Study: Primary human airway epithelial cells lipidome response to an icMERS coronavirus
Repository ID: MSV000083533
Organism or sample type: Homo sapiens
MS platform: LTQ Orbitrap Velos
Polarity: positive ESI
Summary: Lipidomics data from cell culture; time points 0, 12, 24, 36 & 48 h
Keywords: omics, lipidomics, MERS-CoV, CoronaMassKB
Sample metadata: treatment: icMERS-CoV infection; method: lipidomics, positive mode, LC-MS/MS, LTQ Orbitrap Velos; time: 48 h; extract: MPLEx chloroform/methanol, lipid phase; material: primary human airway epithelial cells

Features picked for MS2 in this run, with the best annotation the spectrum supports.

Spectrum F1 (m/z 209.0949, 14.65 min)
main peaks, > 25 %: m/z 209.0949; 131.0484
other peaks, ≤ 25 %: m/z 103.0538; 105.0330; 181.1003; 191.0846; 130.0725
Fragments: 191.0846 C15H11+, 181.1003 C14H13+, 131.0484 C9H7O+, 105.0330 C7H5O+, 103.0538 C8H7+. Ion C15H13O+, likely [M+H]+ of C15H12O; structure open. Likely class: Linear 1,3-diarylpropanoids. Estimated probability 0.98.
Candidates for C15H12O [M+H]+, with the chance of each: Chalcone, O=C(C=Cc1ccccc1)c1ccccc1 48%; other 52%

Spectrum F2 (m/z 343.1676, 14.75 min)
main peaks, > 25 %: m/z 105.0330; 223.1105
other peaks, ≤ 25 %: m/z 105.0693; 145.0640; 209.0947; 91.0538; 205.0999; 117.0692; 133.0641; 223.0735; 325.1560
Main product ions: 223.1105 C16H15O+, 105.0330 C7H5O+. Tentative composition C24H23O2+. Estimated probability 0.75.

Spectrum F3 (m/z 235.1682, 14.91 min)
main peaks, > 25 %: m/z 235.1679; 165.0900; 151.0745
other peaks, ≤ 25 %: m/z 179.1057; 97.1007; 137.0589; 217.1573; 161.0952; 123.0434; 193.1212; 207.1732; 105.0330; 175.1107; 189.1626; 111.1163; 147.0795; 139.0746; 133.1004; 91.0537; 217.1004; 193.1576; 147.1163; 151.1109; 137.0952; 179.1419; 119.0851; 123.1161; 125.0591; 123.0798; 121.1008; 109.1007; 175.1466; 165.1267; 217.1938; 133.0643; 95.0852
Composition C15H23O2+; not identified further. Estimated probability 1.00.

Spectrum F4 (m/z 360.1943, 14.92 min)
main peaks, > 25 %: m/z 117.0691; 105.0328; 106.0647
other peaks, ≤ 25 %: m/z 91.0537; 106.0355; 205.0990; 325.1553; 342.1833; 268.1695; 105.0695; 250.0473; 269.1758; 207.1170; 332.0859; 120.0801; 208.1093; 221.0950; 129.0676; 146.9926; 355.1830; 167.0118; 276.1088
Fragment formulas: 117.0691 C9H9+, 105.0328 C7H5O+. Ion C24H26NO2+, likely [M+H]+ of C24H25NO2; structure open. Estimated probability 0.74.

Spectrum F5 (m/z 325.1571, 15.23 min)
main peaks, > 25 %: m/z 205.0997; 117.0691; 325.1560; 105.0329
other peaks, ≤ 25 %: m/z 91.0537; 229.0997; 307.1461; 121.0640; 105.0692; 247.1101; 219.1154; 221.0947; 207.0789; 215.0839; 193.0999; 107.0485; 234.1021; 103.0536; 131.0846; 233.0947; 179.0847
Assigned ions: 307.1461 C24H19+, 229.0997 C18H13+, 205.0997 C16H13+, 117.0691 C9H9+, 105.0329 C7H5O+, 91.0537 C7H7+. Composition C24H21O+; not identified further. Estimated probability 0.95.

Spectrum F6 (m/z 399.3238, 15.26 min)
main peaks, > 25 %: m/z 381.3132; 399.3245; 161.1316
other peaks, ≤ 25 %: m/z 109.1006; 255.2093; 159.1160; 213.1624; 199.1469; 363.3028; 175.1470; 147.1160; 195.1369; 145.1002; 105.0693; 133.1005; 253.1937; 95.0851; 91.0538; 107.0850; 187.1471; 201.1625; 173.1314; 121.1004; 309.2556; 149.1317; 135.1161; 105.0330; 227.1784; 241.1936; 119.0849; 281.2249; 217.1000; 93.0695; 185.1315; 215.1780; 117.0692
Composition C27H43O2+; not identified further. Likely class: Steroids and steroid derivatives. Estimated probability 0.99.

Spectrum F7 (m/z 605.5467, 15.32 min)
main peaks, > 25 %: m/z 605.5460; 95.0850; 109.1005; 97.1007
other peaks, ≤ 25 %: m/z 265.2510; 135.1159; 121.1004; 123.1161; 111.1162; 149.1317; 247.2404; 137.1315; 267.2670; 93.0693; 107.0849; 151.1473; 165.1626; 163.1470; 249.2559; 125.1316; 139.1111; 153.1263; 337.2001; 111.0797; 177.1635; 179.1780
Ion C39H73O4+, likely [M+H-H2O]+ of C39H74O5; structure open. Estimated probability 0.95.

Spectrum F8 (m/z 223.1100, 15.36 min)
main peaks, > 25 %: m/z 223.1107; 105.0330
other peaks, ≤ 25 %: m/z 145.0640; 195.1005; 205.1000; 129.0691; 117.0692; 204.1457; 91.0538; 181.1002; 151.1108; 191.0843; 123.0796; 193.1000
Fragment formulas: 205.1000 C16H13+, 145.0640 C10H9O+, 105.0330 C7H5O+. Composition C16H15O+; not identified further. Estimated probability 0.90.

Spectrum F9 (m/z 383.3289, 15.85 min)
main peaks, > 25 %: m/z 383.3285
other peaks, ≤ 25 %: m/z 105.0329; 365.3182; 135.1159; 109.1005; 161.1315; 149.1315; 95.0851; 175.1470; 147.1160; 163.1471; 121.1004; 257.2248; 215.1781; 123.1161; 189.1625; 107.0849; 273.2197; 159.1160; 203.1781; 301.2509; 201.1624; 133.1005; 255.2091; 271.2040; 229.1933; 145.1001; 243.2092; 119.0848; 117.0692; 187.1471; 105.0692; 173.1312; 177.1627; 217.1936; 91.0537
Assigned ions: 365.3182 C27H41+, 135.1159 C10H15+, 109.1005 C8H13+, 105.0329 C7H5O+. Composition C27H43O+; not identified further. Likely class: Steroids and steroid derivatives. Estimated probability 1.00.

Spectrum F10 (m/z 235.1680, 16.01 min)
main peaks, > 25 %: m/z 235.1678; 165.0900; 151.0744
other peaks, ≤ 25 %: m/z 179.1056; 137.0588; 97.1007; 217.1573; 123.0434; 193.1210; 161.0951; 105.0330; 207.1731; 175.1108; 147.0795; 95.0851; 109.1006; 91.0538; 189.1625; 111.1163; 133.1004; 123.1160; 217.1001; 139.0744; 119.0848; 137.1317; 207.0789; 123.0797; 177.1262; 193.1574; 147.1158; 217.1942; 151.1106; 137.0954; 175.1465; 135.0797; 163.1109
Fragments: 179.1056 C11H15O2+, 165.0900 C10H13O2+, 151.0744 C9H11O2+. Composition C15H23O2+; not identified further. Estimated probability 1.00.

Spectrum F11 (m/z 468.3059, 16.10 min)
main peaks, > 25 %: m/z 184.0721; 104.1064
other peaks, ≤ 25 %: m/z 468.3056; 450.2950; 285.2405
Fragment formulas: 450.2950 C22H45NO6P+, 184.0721 C5H15NO4P+, 104.1064 C5H14NO+. Fragments are those of a lysophosphatidylcholine. Mass fits LPC 14:0, C22H46NO7P, as [M+H]+.

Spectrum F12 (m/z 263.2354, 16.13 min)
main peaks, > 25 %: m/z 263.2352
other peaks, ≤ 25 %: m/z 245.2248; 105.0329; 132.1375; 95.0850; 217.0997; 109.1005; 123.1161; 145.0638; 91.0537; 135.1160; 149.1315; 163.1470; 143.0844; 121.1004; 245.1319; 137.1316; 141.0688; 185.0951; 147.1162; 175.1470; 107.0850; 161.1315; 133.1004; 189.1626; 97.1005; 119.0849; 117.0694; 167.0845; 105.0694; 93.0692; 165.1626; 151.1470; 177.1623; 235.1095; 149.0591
Peaks explained: 245.2248 C18H29+, 135.1160 C10H15+, 123.1161 C9H15+, 109.1005 C8H13+, 95.0850 C7H11+, 91.0537 C7H7+. Composition C18H31O+; not identified further. Estimated probability 1.00.

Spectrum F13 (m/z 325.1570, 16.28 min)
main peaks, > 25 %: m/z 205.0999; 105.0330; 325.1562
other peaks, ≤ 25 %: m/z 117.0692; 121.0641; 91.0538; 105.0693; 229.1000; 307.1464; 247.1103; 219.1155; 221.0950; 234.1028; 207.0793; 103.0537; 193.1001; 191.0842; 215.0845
Composition C24H21O+; not identified further. Estimated probability 0.95.

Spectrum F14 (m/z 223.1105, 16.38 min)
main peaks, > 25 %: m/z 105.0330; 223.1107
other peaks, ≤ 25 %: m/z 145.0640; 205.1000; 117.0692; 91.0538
Assigned ions: 205.1000 C16H13+, 145.0640 C10H9O+, 117.0692 C9H9+, 105.0330 C7H5O+. Ion C16H15O+, likely [M+H]+ of C16H14O; structure open. Estimated probability 0.89.

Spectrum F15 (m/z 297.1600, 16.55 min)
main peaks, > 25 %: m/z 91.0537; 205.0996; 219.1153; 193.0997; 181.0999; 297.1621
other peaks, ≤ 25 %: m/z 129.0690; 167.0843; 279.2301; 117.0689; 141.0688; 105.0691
Assigned ions: 219.1153 C17H15+, 205.0996 C16H13+, 91.0537 C7H7+. Composition C23H21+; not identified further. Estimated probability 0.94.

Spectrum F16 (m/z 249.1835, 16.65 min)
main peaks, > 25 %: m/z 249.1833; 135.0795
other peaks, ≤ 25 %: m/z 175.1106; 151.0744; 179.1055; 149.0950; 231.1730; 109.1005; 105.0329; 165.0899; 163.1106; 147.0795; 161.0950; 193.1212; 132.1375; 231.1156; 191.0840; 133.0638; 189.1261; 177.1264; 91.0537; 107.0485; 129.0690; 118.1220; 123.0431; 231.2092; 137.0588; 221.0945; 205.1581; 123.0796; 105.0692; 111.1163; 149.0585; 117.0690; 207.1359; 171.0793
Fragments: 175.1106 C12H15O+, 151.0744 C9H11O2+, 135.0795 C9H11O+. Ion C16H25O2+, likely [M+H]+ of C16H24O2; structure open. Estimated probability 0.95.

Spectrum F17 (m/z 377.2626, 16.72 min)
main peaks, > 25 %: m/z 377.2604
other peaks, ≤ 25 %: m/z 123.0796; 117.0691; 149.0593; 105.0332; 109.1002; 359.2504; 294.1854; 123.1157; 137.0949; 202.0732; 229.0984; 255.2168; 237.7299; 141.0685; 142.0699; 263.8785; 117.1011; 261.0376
Peaks explained: 123.0796 C8H11O+, 117.0691 C9H9+. Ion C18H37N2O6+; neutral C18H36N2O6, RDBE 2; structure open.

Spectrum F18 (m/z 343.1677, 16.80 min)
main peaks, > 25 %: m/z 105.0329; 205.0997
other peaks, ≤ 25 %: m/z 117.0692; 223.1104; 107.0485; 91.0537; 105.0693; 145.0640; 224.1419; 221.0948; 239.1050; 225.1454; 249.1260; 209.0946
Assigned ions: 205.0997 C16H13+, 105.0329 C7H5O+. Tentative composition C24H23O2+. Estimated probability 0.75.
